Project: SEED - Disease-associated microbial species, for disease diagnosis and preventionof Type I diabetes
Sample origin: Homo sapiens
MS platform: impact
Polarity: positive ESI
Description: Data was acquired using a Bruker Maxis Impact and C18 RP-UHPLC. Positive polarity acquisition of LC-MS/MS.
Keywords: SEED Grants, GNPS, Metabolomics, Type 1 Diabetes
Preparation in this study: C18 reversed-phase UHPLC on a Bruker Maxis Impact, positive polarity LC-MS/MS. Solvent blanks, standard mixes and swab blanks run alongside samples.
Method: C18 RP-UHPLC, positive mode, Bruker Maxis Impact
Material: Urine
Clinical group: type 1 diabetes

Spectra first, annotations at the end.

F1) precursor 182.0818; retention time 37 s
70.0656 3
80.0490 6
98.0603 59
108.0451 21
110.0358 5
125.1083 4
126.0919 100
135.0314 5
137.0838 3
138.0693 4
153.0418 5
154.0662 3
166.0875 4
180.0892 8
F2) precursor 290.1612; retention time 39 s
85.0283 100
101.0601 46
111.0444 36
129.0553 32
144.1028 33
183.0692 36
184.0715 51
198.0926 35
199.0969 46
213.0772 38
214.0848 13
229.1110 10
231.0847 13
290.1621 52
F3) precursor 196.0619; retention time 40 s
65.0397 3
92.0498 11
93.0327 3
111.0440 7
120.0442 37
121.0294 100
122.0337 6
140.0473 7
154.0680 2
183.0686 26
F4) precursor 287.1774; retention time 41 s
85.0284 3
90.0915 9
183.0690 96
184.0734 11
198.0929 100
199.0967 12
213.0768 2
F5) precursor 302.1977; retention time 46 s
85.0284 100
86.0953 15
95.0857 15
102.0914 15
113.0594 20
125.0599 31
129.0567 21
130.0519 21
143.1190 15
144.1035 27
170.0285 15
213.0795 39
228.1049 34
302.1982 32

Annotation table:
F1 (182.0818): C9H12NO3+; most likely C9H11NO3 as [M+H]+. No structure assigned. Estimated probability 0.91.
Fragment ions: 126.0919 C7H12NO+ loss of C2O2; 108.0451 C6H6NO+ loss of C3H6O2; 98.0603 C5H8NO+ loss of C4H4O2; 80.0490 C5H6N+
F2 (290.1612): Fragments are those of a acylcarnitine. Mass fits CAR 6:1;O2, C13H23NO6, as [M+H]+.
Fragment ions: 290.1621 precursor; 214.0848 C10H14O5+•; 213.0772 C10H13O5+ loss of C3H11NO; 199.0969 C10H15O4+ loss of C3H9NO2; 144.1028 C7H14NO2+; 129.0553 C6H9O3+; 111.0444 C6H7O2+; 101.0601 C5H9O2+; 85.0283 C4H5O2+
F3 (196.0619): C9H10NO4+; most likely C9H9NO4 as [M+H]+. No structure assigned. Class: Benzene and substituted derivatives.
Chance of each structure for C9H9NO4 [M+H]+: Salicyluric acid, O=C(O)CNC(=O)c1ccccc1O 9%; 4-Hydroxyhippuric acid, O=C(O)CNC(=O)c1ccc(O)cc1 5%; m-Hydroxyhippuric acid, O=C(O)CNC(=O)c1cccc(O)c1 4%; something else 82%
Fragment ions: 121.0294 C7H5O2+ loss of C2H5NO2; 120.0442 C7H6NO+ loss of C2H4O3; 111.0440 C6H7O2+ loss of C3H3NO2; 92.0498 C6H6N+
F4 (287.1774): C17H23N2O2+; most likely C17H22N2O2 as [M+H]+. No structure assigned. Estimated probability 0.95.
Chance of each structure for C17H22N2O2 [M+H]+: 4-[1-[2-(dimethylamino)ethoxy]-1-pyridin-2-ylethyl]phenol, CN(C)CCOC(C)(c1ccc(O)cc1)c1ccccn1 9%; CN(C)CCOC(C)(c1cccc(O)c1)c1ccccn1 (in silico) 4%; something else 87%
Fragment ions: 198.0929 C13H12NO+ loss of C4H11NO; 183.0690 C12H9NO+•; 90.0915 C4H12NO+
F5 (302.1977): acylcarnitine; CAR 8:1;O; C15H27NO5; [M+H]+.
Fragment ions: 302.1982 precursor; 144.1035 C7H14NO2+; 125.0599 C7H9O2+; 113.0594 C6H9O2+; 102.0914 C5H12NO+; 95.0857 C7H11+; 85.0284 C4H5O2+
